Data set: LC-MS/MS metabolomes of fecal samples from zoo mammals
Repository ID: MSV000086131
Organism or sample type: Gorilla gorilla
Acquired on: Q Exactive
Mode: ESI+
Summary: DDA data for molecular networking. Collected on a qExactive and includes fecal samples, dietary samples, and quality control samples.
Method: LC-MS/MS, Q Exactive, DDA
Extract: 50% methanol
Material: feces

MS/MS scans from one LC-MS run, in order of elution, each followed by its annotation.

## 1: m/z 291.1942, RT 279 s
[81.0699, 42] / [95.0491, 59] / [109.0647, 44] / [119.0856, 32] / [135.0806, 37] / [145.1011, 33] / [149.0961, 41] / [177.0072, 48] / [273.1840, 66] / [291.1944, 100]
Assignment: The ion is C18H27O3+. Confidence 1.00.
Fragment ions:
  81.0699 = C6H9+
  95.0491 = C6H7O+
  109.0647 = C7H9O+
  119.0856 = C9H11+
  135.0806 = C9H11O+
  145.1011 = C11H13+
  149.0961 = C10H13O+
  273.1840 = C18H25O2+ (loss of H2O)
  291.1944 = C18H27O3+ (precursor)

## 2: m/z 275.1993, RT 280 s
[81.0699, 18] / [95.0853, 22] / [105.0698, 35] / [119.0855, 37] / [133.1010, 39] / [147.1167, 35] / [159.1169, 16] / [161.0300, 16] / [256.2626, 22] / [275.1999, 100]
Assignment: The ion is C18H27O2+. Confidence 1.00.
Fragment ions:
  81.0699 = C6H9+
  95.0853 = C7H11+
  105.0698 = C8H9+
  119.0855 = C9H11+
  133.1010 = C10H13+
  147.1167 = C11H15+
  159.1169 = C12H15+
  275.1999 = C18H27O2+ (precursor)

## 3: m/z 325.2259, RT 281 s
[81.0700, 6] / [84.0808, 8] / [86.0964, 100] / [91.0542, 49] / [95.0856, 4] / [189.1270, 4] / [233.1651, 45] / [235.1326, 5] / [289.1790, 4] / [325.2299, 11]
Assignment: Level 3: C21H29N2O | [M]+ | Denatonium or isomer | [N+](CC)(CC)(CC(=O)Nc1c(C)cccc1C)Cc1ccccc1.
Fragment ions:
  84.0808 = C5H10N+
  86.0964 = C5H12N+
  91.0542 = C7H7+
  233.1651 = C14H21N2O+ (loss of C7H8)
  325.2299 = C21H29N2O+ (precursor)

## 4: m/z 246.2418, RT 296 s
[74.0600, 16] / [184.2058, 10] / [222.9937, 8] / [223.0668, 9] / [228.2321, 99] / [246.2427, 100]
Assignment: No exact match. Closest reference: N-(10-hydroxy-10-methylundecyl)acetamide, CC(=O)NCCCCCCCCCC(C)(C)O ([M+H]+ 244.2271), shifted by +2.0157 (+H2). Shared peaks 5, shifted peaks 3. That gives C14H31NO2 ([M+H]+). Suggests two more hydrogens (a reduced form). The formula is firmer than the structure.
Fragment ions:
  74.0600 = C3H8NO+
  184.2058 = C12H26N+ (loss of C2H6O2)
  228.2321 = C14H30NO+ (loss of H2O)
  246.2427 = C14H32NO2+ (precursor)

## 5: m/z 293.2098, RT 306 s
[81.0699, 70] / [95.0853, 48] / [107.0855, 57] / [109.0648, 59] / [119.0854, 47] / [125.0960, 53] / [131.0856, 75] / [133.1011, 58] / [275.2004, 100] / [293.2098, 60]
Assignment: The ion is C18H29O3+. Confidence 1.00.
Fragment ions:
  81.0699 = C6H9+
  95.0853 = C7H11+
  107.0855 = C8H11+
  109.0648 = C7H9O+
  119.0854 = C9H11+
  125.0960 = C8H13O+
  131.0856 = C10H11+
  133.1011 = C10H13+
  275.2004 = C18H27O2+ (loss of H2O)
  293.2098 = C18H29O3+ (precursor)

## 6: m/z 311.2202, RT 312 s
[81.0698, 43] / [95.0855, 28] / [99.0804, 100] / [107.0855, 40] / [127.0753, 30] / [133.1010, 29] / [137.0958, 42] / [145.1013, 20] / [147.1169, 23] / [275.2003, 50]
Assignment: The ion is C18H31O4+. Confidence 1.00.
Fragment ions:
  81.0698 = C6H9+
  95.0855 = C7H11+
  99.0804 = C6H11O+
  107.0855 = C8H11+
  127.0753 = C7H11O2+
  133.1010 = C10H13+
  137.0958 = C9H13O+
  145.1013 = C11H13+
  147.1169 = C11H15+
  275.2003 = C18H27O2+ (loss of 2 H2O)

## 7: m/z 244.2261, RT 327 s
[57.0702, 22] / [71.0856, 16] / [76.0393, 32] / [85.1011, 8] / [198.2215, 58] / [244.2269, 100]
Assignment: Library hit: CCCCCCCCCCCCNCC(=O)O; C14H29NO2; [M+H]+. The spectrum does not place double bonds or branches.
Fragment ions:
  57.0702 = C4H9+
  71.0856 = C5H11+
  76.0393 = C2H6NO2+
  85.1011 = C6H13+
  198.2215 = C13H28N+ (loss of CH2O2)
  244.2269 = C14H30NO2+ (precursor)

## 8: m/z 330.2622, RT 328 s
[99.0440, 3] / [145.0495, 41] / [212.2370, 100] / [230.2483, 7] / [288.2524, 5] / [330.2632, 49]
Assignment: Likely formula C18H35NO4 ([M+H]+, ion C18H36NO4+). Confidence 0.97.
Fragment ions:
  145.0495 = C6H9O4+
  212.2370 = C14H30N+
  230.2483 = C14H32NO+
  288.2524 = C16H34NO3+ (loss of C2H2O)
  330.2632 = C18H36NO4+ (precursor)

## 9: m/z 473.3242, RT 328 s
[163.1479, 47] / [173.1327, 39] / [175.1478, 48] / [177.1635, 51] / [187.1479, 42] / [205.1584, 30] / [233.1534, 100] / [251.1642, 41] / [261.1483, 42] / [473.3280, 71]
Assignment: Likely formula C29H44O5 ([M+H]+, ion C29H45O5+). Confidence 0.86.
Fragment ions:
  163.1479 = C12H19+
  173.1327 = C13H17+
  175.1478 = C13H19+
  177.1635 = C13H21+
  187.1479 = C14H19+
  205.1584 = C14H21O+
  233.1534 = C15H21O2+
  251.1642 = C15H23O3+
  261.1483 = C16H21O3+
  473.3280 = C29H45O5+ (precursor)

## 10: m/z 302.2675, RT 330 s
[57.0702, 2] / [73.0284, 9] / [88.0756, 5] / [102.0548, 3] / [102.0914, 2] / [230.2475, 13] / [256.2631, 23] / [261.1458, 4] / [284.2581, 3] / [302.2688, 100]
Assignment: Likely formula C17H35NO3 ([M+H]+, ion C17H36NO3+). Confidence 0.74.
Fragment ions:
  57.0702 = C4H9+
  73.0284 = C3H5O2+
  88.0756 = C4H10NO+
  102.0548 = C4H8NO2+
  102.0914 = C5H12NO+
  230.2475 = C14H32NO+ (loss of C3H4O2)
  256.2631 = C16H34NO+ (loss of CH2O2)
  284.2581 = C17H34NO2+ (loss of H2O)
  302.2688 = C17H36NO3+ (precursor)

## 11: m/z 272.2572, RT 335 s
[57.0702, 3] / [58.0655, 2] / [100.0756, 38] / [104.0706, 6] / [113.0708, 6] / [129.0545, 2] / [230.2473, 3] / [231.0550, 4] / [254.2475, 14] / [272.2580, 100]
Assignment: The ion is C16H34NO2+. Confidence 1.00.
Fragment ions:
  57.0702 = C4H9+
  58.0655 = C3H8N+
  100.0756 = C5H10NO+
  104.0706 = C4H10NO2+
  230.2473 = C14H32NO+ (loss of C2H2O)
  254.2475 = C16H32NO+ (loss of H2O)
  272.2580 = C16H34NO2+ (precursor)

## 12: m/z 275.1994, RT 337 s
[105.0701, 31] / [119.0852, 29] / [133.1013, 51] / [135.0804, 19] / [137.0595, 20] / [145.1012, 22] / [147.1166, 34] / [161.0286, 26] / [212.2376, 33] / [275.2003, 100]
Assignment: The ion is C18H27O2+. Confidence 1.00.
Fragment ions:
  105.0701 = C8H9+
  119.0852 = C9H11+
  133.1013 = C10H13+
  135.0804 = C9H11O+
  137.0595 = C8H9O2+
  145.1012 = C11H13+
  147.1166 = C11H15+
  275.2003 = C18H27O2+ (precursor)

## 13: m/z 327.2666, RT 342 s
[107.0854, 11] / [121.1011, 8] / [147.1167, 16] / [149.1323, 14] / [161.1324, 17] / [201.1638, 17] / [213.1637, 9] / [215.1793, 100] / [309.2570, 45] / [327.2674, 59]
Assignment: The ion is C23H35O+. Confidence 1.00.
Fragment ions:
  107.0854 = C8H11+
  121.1011 = C9H13+
  147.1167 = C11H15+
  149.1323 = C11H17+
  161.1324 = C12H17+
  201.1638 = C15H21+
  213.1637 = C16H21+
  215.1793 = C16H23+
  309.2570 = C23H33+ (loss of H2O)
  327.2674 = C23H35O+ (precursor)

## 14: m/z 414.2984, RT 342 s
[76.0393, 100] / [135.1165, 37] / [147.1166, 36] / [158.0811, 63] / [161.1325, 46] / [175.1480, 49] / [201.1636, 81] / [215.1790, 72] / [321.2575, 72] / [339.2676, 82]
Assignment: [M+H-2H2O]+ of Glycoursodeoxycholic acid (C26H43NO5); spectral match. CC(CCC(=O)NCC(=O)O)C1CCC2C3C(O)CC4CC(O)CCC4(C)C3CCC12C.
Fragment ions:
  76.0393 = C2H6NO2+
  135.1165 = C10H15+
  147.1166 = C11H15+
  158.0811 = C7H12NO3+ (*C(C)CCC(=O)NCC(=O)O)
  161.1325 = C12H17+
  175.1480 = C13H19+
  201.1636 = C15H21+
  215.1790 = C16H23+
  321.2575 = C24H33+ (loss of C2H7NO3)
  339.2676 = C24H35O+ (loss of C2H5NO2)

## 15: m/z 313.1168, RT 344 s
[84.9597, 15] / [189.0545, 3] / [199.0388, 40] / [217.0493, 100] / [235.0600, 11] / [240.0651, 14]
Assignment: C17H17N2O4+ fits the precursor and fragments; [M+H]+ of C17H16N2O4. Structure not assigned.
Fragment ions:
  199.0388 = C12H7O3+
  217.0493 = C12H9O4+ (loss of C5H8N2)
  240.0651 = C14H10NO3+ (loss of C3H7NO)

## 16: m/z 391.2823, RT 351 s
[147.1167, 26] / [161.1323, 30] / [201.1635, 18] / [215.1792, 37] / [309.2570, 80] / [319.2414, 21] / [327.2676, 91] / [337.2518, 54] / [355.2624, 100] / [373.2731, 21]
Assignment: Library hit: 12-Ketolithocholic acid; C24H38O4; [M+H]+; OC(=O)CCC(C)C1CCC2C3CCC4CC(O)CCC4(C)C3CC(=O)C12C.
Fragment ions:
  147.1167 = C11H15+
  161.1323 = C12H17+
  201.1635 = C15H21+
  215.1792 = C16H23+
  309.2570 = C23H33+ (loss of CH6O4)
  319.2414 = C24H31+ (loss of H8O4)
  327.2676 = C23H35O+ (loss of CH2O2 + H2O)
  337.2518 = C24H33O+ (loss of 3 H2O)
  355.2624 = C24H35O2+ (loss of 2 H2O)
  373.2731 = C24H37O3+ (loss of H2O)

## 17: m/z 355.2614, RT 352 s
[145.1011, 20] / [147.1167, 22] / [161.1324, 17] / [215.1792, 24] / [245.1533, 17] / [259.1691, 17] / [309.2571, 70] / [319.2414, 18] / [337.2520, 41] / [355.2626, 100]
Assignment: The ion is C24H35O2+. May be an in-source fragment. Confidence 1.00.
Fragment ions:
  145.1011 = C11H13+
  147.1167 = C11H15+
  161.1324 = C12H17+
  215.1792 = C16H23+
  245.1533 = C16H21O2+
  259.1691 = C17H23O2+ (loss of C7H12)
  309.2571 = C23H33+ (loss of CH2O2)
  319.2414 = C24H31+ (loss of 2 H2O)
  337.2520 = C24H33O+ (loss of H2O)
  355.2626 = C24H35O2+ (precursor)

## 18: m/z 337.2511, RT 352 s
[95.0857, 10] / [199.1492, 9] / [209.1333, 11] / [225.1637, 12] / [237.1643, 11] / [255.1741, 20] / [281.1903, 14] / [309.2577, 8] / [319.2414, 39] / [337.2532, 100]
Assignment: The ion is C24H33O+. Confidence 0.90.
Fragment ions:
  95.0857 = C7H11+
  209.1333 = C16H17+
  225.1637 = C17H21+
  237.1643 = C18H21+
  255.1741 = C18H23O+ (loss of C6H10)
  281.1903 = C20H25O+ (loss of C4H8)
  309.2577 = C23H33+ (loss of CO)
  319.2414 = C24H31+ (loss of H2O)
  337.2532 = C24H33O+ (precursor)

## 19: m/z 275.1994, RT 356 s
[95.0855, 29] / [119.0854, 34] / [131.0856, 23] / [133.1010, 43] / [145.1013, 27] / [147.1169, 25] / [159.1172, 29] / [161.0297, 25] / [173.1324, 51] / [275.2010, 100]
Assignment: The ion is C18H27O2+. Class: Prenol lipids. Confidence 1.00.
Fragment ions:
  95.0855 = C7H11+
  119.0854 = C9H11+
  131.0856 = C10H11+
  133.1010 = C10H13+
  145.1013 = C11H13+
  147.1169 = C11H15+
  159.1172 = C12H15+
  173.1324 = C13H17+
  275.2010 = C18H27O2+ (precursor)

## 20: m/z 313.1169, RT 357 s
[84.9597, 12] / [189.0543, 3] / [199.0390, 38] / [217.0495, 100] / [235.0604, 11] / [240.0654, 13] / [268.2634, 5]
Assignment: Level 4: C17H16N2O4 | [M+H]+.
Fragment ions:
  199.0390 = C12H7O3+
  217.0495 = C12H9O4+ (loss of C5H8N2)
  240.0654 = C14H10NO3+ (loss of C3H7NO)

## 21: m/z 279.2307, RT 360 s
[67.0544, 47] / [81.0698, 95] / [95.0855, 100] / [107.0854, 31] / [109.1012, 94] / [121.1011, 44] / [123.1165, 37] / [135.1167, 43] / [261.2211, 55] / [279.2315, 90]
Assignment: The ion is C18H31O2+. Confidence 1.00.
Fragment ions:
  67.0544 = C5H7+
  81.0698 = C6H9+
  95.0855 = C7H11+
  107.0854 = C8H11+
  109.1012 = C8H13+
  121.1011 = C9H13+
  123.1165 = C9H15+
  135.1167 = C10H15+
  261.2211 = C18H29O+ (loss of H2O)
  279.2315 = C18H31O2+ (precursor)

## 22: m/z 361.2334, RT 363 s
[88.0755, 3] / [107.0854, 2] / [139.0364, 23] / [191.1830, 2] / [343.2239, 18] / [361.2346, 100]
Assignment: The ion is C20H34NaO4+. Confidence 0.94.
Fragment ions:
  107.0854 = C8H11+
  139.0364 = C5H8NaO3+
  343.2239 = C20H32NaO3+ (loss of H2O)
  361.2346 = C20H34NaO4+ (precursor)

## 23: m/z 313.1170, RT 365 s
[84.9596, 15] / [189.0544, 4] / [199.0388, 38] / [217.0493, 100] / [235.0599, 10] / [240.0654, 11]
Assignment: Ion C17H17N2O4+; neutral C17H16N2O4, RDBE 11; structure open.
Fragment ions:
  189.0544 = C11H9O3+
  199.0388 = C12H7O3+
  217.0493 = C12H9O4+ (loss of C5H8N2)
  240.0654 = C14H10NO3+ (loss of C3H7NO)

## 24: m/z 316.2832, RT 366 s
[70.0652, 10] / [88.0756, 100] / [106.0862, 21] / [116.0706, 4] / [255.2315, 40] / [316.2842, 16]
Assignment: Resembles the [M+H]+ spectrum of Lauryl diethanolamide (CCCCCCCCCCCC(=O)N(CCO)CCO, m/z 288.2533); the precursor differs by +C2H4. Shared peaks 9, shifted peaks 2. Ion C18H38NO3+, neutral C18H37NO3. Suggests C2H4 more (chain two carbons longer, or two methyls). The scaffold is a hypothesis.
Fragment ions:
  70.0652 = C4H8N+
  88.0756 = C4H10NO+
  106.0862 = C4H12NO2+
  255.2315 = C16H31O2+ (loss of C2H7NO)
  316.2842 = C18H38NO3+ (precursor)

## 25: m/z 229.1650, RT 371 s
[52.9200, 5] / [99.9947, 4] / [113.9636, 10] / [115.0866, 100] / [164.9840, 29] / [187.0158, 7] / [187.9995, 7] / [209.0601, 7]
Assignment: The ion is C10H21N4O2+. Confidence 0.99.
Fragment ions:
  115.0866 = C5H11N2O+

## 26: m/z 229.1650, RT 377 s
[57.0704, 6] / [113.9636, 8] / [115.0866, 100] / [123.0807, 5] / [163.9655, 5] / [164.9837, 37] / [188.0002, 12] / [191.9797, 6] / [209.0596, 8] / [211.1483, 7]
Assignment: The ion is C10H21N4O2+. Confidence 0.99.
Fragment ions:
  57.0704 = C4H9+
  115.0866 = C5H11N2O+
  123.0807 = C8H11O+

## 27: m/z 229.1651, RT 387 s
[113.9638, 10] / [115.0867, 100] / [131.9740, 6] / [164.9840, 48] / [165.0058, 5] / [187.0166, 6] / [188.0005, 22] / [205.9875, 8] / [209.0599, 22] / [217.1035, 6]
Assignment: The ion is C10H21N4O2+. Confidence 0.99.
Fragment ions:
  115.0867 = C5H11N2O+

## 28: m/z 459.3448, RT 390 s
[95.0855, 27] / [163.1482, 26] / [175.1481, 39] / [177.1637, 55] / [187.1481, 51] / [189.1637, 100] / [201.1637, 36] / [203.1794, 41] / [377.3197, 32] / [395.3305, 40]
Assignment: Likely formula C29H46O4 ([M+H]+, ion C29H47O4+). Confidence 0.92.
Fragment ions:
  95.0855 = C7H11+
  163.1482 = C12H19+
  175.1481 = C13H19+
  177.1637 = C13H21+
  187.1481 = C14H19+
  189.1637 = C14H21+
  201.1637 = C15H21+
  203.1794 = C15H23+
  377.3197 = C28H41+ (loss of CH6O4)
  395.3305 = C28H43O+ (loss of CH2O2 + H2O)

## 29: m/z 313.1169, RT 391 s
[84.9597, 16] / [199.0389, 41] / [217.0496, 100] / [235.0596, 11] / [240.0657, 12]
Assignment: Ion C17H17N2O4+; neutral C17H16N2O4, RDBE 11; structure open.
Fragment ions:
  199.0389 = C12H7O3+
  217.0496 = C12H9O4+ (loss of C5H8N2)
  240.0657 = C14H10NO3+ (loss of C3H7NO)

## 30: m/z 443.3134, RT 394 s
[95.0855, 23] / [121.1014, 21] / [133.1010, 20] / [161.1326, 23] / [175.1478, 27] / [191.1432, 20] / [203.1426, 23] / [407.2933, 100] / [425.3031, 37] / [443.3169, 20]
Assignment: Likely formula C28H42O4 ([M+H]+, ion C28H43O4+). Confidence 0.82.
Fragment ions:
  95.0855 = C7H11+
  121.1014 = C9H13+
  133.1010 = C10H13+
  161.1326 = C12H17+
  175.1478 = C13H19+
  191.1432 = C13H19O+
  203.1426 = C14H19O+
  407.2933 = C28H39O2+ (loss of 2 H2O)
  443.3169 = C28H43O4+ (precursor)
